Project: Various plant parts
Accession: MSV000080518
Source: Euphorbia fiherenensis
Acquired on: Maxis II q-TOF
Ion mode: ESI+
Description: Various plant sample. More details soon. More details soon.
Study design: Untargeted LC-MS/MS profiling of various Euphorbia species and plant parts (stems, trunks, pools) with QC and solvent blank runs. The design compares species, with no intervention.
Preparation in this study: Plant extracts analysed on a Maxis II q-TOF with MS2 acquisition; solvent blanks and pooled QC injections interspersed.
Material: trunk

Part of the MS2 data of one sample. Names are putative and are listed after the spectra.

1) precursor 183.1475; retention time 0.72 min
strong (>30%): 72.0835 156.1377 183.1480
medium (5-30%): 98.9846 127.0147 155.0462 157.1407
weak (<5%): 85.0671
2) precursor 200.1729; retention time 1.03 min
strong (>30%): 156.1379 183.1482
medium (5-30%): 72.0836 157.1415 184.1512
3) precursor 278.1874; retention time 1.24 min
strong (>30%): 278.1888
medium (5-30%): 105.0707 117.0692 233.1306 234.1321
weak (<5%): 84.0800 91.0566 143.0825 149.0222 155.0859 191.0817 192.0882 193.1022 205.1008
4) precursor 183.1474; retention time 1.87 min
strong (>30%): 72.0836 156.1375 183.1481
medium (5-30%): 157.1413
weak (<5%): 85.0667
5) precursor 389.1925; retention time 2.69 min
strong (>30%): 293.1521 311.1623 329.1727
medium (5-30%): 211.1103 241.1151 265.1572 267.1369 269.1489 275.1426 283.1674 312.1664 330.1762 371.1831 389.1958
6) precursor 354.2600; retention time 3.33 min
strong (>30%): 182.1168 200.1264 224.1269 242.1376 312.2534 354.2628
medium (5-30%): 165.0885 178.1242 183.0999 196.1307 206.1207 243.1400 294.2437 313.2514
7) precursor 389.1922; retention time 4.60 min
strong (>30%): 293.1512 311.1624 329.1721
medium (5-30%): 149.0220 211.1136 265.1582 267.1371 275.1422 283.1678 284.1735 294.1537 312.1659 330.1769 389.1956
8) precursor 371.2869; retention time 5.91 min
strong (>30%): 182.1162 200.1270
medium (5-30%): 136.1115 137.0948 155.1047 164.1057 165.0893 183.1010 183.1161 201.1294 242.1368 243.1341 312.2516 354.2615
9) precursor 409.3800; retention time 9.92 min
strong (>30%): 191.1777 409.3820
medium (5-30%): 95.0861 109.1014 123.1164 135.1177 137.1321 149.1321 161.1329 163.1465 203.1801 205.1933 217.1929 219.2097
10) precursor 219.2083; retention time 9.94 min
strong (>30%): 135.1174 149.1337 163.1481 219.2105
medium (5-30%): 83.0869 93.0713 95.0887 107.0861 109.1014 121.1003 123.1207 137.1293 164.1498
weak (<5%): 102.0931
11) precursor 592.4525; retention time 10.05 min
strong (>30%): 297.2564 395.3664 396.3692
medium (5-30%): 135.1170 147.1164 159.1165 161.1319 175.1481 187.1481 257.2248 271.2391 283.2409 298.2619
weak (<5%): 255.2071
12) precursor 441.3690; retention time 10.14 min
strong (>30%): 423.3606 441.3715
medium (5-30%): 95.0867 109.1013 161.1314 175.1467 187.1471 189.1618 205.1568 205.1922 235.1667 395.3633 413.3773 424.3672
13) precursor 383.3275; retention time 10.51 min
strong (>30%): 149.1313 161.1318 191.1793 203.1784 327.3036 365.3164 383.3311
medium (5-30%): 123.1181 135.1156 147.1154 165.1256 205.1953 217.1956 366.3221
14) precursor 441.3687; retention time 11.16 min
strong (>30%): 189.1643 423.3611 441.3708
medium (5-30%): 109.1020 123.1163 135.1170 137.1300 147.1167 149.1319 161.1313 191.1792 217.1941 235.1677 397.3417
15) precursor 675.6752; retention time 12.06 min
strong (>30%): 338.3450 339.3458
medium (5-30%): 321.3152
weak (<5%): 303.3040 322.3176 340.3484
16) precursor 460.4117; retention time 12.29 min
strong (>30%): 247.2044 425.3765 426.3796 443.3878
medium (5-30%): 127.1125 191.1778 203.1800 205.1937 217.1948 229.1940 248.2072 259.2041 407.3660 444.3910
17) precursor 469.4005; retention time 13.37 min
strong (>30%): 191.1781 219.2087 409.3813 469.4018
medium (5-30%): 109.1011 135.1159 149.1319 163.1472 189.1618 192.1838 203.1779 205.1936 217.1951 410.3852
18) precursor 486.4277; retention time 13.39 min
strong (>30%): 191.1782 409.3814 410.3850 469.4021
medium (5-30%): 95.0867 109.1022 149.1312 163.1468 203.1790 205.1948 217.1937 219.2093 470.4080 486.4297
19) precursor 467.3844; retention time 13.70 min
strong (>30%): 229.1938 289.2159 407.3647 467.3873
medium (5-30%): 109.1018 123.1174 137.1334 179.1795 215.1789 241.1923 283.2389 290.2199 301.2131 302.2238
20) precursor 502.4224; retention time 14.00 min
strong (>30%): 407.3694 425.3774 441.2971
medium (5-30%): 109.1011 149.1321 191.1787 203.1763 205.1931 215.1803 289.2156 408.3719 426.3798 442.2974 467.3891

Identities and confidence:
1 (183.1475): Likely formula C10H18N2O ([M+H]+, ion C10H19N2O+).
Annotated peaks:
156.1377 C9H18NO+ (loss of HCN)
183.1480 C10H19N2O+ (precursor)
Chance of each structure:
8% N-(1-cyano-2-methylpropyl)-3-methylbutanamide, CC(C)CC(=O)NC(C#N)C(C)C as [M+H]+
4% Valrocemide, CCCC(CCC)C(=O)NCC(N)=O as [M+H-H2O]+
4% N-(1-cyano-2-methylpropyl)-2,2-dimethylpropanamide, CC(C)C(C#N)NC(=O)C(C)(C)C as [M+H]+
84% not listed
2 (200.1729): The ion is C10H22N3O+.
Annotated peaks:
156.1379 C9H18NO+ (loss of CH4N2)
183.1482 C10H19N2O+ (loss of NH3)
Chance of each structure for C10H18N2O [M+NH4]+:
10% N-(1-cyano-2-methylpropyl)-2,2-dimethylpropanamide, CC(C)C(C#N)NC(=O)C(C)(C)C
10% N-(2-cyanobutan-2-yl)-2,2-dimethylpropanamide, CCC(C)(C#N)NC(=O)C(C)(C)C
5% N-(1-cyanobutyl)-2,2-dimethylpropanamide, CCCC(C#N)NC(=O)C(C)(C)C
4% N-(1-cyano-2-methylpropyl)-3-methylbutanamide, CC(C)CC(=O)NC(C#N)C(C)C
71% not listed
3 (278.1874): The ion is C20H24N+. Likely class: Dibenzocycloheptenes.
Annotated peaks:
84.0800 C5H10N+
105.0707 C8H9+
117.0692 C9H9+
155.0859 C12H11+
193.1022 C15H13+ (loss of C5H11N)
205.1008 C16H13+ (loss of C4H11N)
233.1306 C18H17+ (loss of C2H7N)
278.1888 C20H24N+ (precursor)
4 (183.1474): Likely formula C10H18N2O ([M+H]+, ion C10H19N2O+).
Annotated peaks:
156.1375 C9H18NO+ (loss of HCN)
183.1481 C10H19N2O+ (precursor)
Chance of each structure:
8% N-(1-cyano-2-methylpropyl)-3-methylbutanamide, CC(C)CC(=O)NC(C#N)C(C)C as [M+H]+
4% Valrocemide, CCCC(CCC)C(=O)NCC(N)=O as [M+H-H2O]+
4% N-(1-cyano-2-methylpropyl)-2,2-dimethylpropanamide, CC(C)C(C#N)NC(=O)C(C)(C)C as [M+H]+
84% not listed
5 (389.1925): Likely formula C22H28O6 ([M+H]+, ion C22H29O6+). Likely class: Prenol lipids.
Annotated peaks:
211.1103 C15H15O+
265.1572 C19H21O+
267.1369 C18H19O2+
275.1426 C20H19O+
283.1674 C19H23O2+
293.1521 C20H21O2+ (loss of C2H8O4)
311.1623 C20H23O3+ (loss of C2H6O3)
329.1727 C20H25O4+ (loss of C2H4O2)
371.1831 C22H27O5+ (loss of H2O)
389.1958 C22H29O6+ (precursor)
6 (354.2600): The ion is C20H36NO4+. Confidence 1.00.
Annotated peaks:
178.1242 C11H16NO+
182.1168 C10H16NO2+
183.0999 C10H15O3+
196.1307 C11H18NO2+
200.1264 C10H18NO3+
224.1269 C12H18NO3+
242.1376 C12H20NO4+
294.2437 C18H32NO2+ (loss of C2H4O2)
312.2534 C18H34NO3+ (loss of C2H2O)
354.2628 C20H36NO4+ (precursor)
7 (389.1922): Likely formula C22H28O6 ([M+H]+, ion C22H29O6+). Likely class: Prenol lipids. Confidence 0.92.
Annotated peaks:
149.0220 C8H5O3+
211.1136 C15H15O+
265.1582 C19H21O+
267.1371 C18H19O2+
275.1422 C20H19O+
283.1678 C19H23O2+
293.1512 C20H21O2+ (loss of C2H8O4)
311.1624 C20H23O3+ (loss of C2H6O3)
329.1721 C20H25O4+ (loss of C2H4O2)
389.1956 C22H29O6+ (precursor)
8 (371.2869): The ion is C20H39N2O4+. Confidence 0.92.
Annotated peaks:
136.1115 C9H14N+
137.0948 C9H13O+
155.1047 C9H15O2+
164.1057 C10H14NO+
165.0893 C10H13O2+
182.1162 C10H16NO2+
183.1010 C10H15O3+
183.1161 C14H15+
200.1270 C10H18NO3+
242.1368 C12H20NO4+
243.1341 C11H19N2O4+
312.2516 C18H34NO3+ (loss of C2H5NO)
354.2615 C20H36NO4+ (loss of NH3)
9 (409.3800): The ion is C30H49+.
Annotated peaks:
95.0861 C7H11+
109.1014 C8H13+
123.1164 C9H15+
135.1177 C10H15+
137.1321 C10H17+
149.1321 C11H17+
161.1329 C12H17+
163.1465 C12H19+
191.1777 C14H23+
203.1801 C15H23+
205.1933 C15H25+
217.1929 C16H25+
219.2097 C16H27+
409.3820 C30H49+ (precursor)
Chance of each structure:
7% beta-amyrin, CC1(C)CCC2(C)CCC3(C)C(=CCC4C5(C)CCC(O)C(C)(C)C5CCC43C)C2C1 as [M+H-H2O]+
6% Dammarenediol II, CC(C)=CCCC(C)(O)C1CCC2(C)C1CCC1C3(C)CCC(O)C(C)(C)C3CCC12C as [M+H-2H2O]+
87% not listed
10 (219.2083): The ion is C16H27+.
Annotated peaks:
83.0869 C6H11+
93.0713 C7H9+
107.0861 C8H11+
109.1014 C8H13+
121.1003 C9H13+ (loss of C7H14)
135.1174 C10H15+ (loss of C6H12)
149.1337 C11H17+ (loss of C5H10)
163.1481 C12H19+ (loss of C4H8)
219.2105 C16H27+ (precursor)
11 (592.4525): [M+NH4]+ of C35H58O6: Stigmasterol glucoside, CCC(C=CC(C)C1CCC2C3CC=C4CC(OC5OC(CO)C(O)C(O)C5O)CCC4(C)C3CCC12C)C(C)C, or an isomer much like it. Confidence 1.00.
Annotated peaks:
135.1170 C10H15+
147.1164 C11H15+
159.1165 C12H15+
161.1319 C12H17+
175.1481 C13H19+
187.1481 C14H19+
257.2248 C19H29+
271.2391 C20H31+
283.2409 C21H31+
297.2564 C22H33+
395.3664 C29H47+
Chance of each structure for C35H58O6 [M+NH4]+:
42% Stigmasterol glucoside, CCC(C=CC(C)C1CCC2C3CC=C4CC(OC5OC(CO)C(O)C(O)C5O)CCC4(C)C3CCC12C)C(C)C
58% not listed
12 (441.3690): The ion is C30H49O2+. Likely class: Prenol lipids. Confidence 1.00.
Annotated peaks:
95.0867 C7H11+
109.1013 C8H13+
161.1314 C12H17+
175.1467 C13H19+
187.1471 C14H19+
189.1618 C14H21+
205.1568 C14H21O+
205.1922 C15H25+
235.1667 C15H23O2+
395.3633 C29H47+ (loss of CH2O2)
413.3773 C29H49O+ (loss of CO)
423.3606 C30H47O+ (loss of H2O)
441.3715 C30H49O2+ (precursor)
13 (383.3275): The ion is C27H43O+. Confidence 0.95.
Annotated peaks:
123.1181 C9H15+
135.1156 C10H15+
147.1154 C11H15+
149.1313 C11H17+
161.1318 C12H17+
165.1256 C11H17O+
191.1793 C14H23+
203.1784 C15H23+
205.1953 C15H25+
217.1956 C16H25+
327.3036 C24H39+ (loss of C3H4O)
365.3164 C27H41+ (loss of H2O)
383.3311 C27H43O+ (precursor)
14 (441.3687): Tentative composition C30H49O2+. Confidence 0.77.
Annotated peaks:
109.1020 C8H13+
123.1163 C9H15+
135.1170 C10H15+
147.1167 C11H15+
149.1319 C11H17+
161.1313 C12H17+
189.1643 C14H21+
191.1792 C14H23+
217.1941 C16H25+
235.1677 C15H23O2+
397.3417 C28H45O+ (loss of C2H4O)
423.3611 C30H47O+ (loss of H2O)
441.3708 C30H49O2+ (precursor)
15 (675.6752): The ion is C44H87N2O2+. Likely class: Fatty Acyls.
Annotated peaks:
303.3040 C22H39+
321.3152 C22H41O+
338.3450 C22H44NO+
16 (460.4117): Likely formula C30H50O2 ([M+NH4]+, ion C30H54NO2+).
Annotated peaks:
127.1125 C8H15O+
191.1778 C14H23+
203.1800 C15H23+
205.1937 C15H25+
217.1948 C16H25+
229.1940 C17H25+
247.2044 C17H27O+
259.2041 C18H27O+
407.3660 C30H47+ (loss of 2 H2O + NH3)
425.3765 C30H49O+ (loss of H2O + NH3)
443.3878 C30H51O2+ (loss of NH3)
17 (469.4005): The ion is C32H53O2+. Likely class: Prenol lipids. Confidence 1.00.
Annotated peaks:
109.1011 C8H13+
135.1159 C10H15+
149.1319 C11H17+
163.1472 C12H19+
189.1618 C14H21+
191.1781 C14H23+
203.1779 C15H23+
205.1936 C15H25+
217.1951 C16H25+
219.2087 C16H27+
409.3813 C30H49+ (loss of C2H4O2)
469.4018 C32H53O2+ (precursor)
18 (486.4277): Likely formula C32H52O2 ([M+NH4]+, ion C32H56NO2+). Likely class: Prenol lipids. Confidence 0.93.
Annotated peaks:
95.0867 C7H11+
109.1022 C8H13+
149.1312 C11H17+
163.1468 C12H19+
191.1782 C14H23+
203.1790 C15H23+
205.1948 C15H25+
217.1937 C16H25+
219.2093 C16H27+
409.3814 C30H49+ (loss of C2H7NO2)
469.4021 C32H53O2+ (loss of NH3)
486.4297 C32H56NO2+ (precursor)
Chance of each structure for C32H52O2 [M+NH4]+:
19% lupeol acetate, C=C(C)C1CCC2(C)CCC3(C)C(CCC4C5(C)CCC(OC(C)=O)C(C)(C)C5CCC43C)C12
12% taraxasterol acetate, C=C1CCC2(C)CCC3(C)C(CCC4C5(C)CCC(OC(C)=O)C(C)(C)C5CCC43C)C2C1C
9% Germanicol acetate, CC(=O)OC1CCC2(C)C(CCC3(C)C2CCC2C4=CC(C)(C)CCC4(C)CCC23C)C1(C)C
60% not listed
19 (467.3844): The ion is C32H51O2+.
Annotated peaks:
109.1018 C8H13+
123.1174 C9H15+
137.1334 C10H17+
179.1795 C13H23+
215.1789 C16H23+
229.1938 C17H25+
241.1923 C18H25+
283.2389 C21H31+
289.2159 C19H29O2+
301.2131 C20H29O2+
407.3647 C30H47+ (loss of C2H4O2)
467.3873 C32H51O2+ (precursor)
20 (502.4224): Likely formula C32H52O3 ([M+NH4]+, ion C32H56NO3+).
Annotated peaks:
109.1011 C8H13+
149.1321 C11H17+
191.1787 C14H23+
205.1931 C15H25+
215.1803 C16H23+
289.2156 C19H29O2+
407.3694 C30H47+ (loss of C2H9NO3)
425.3774 C30H49O+ (loss of C2H7NO2)
467.3891 C32H51O2+ (loss of H2O + NH3)
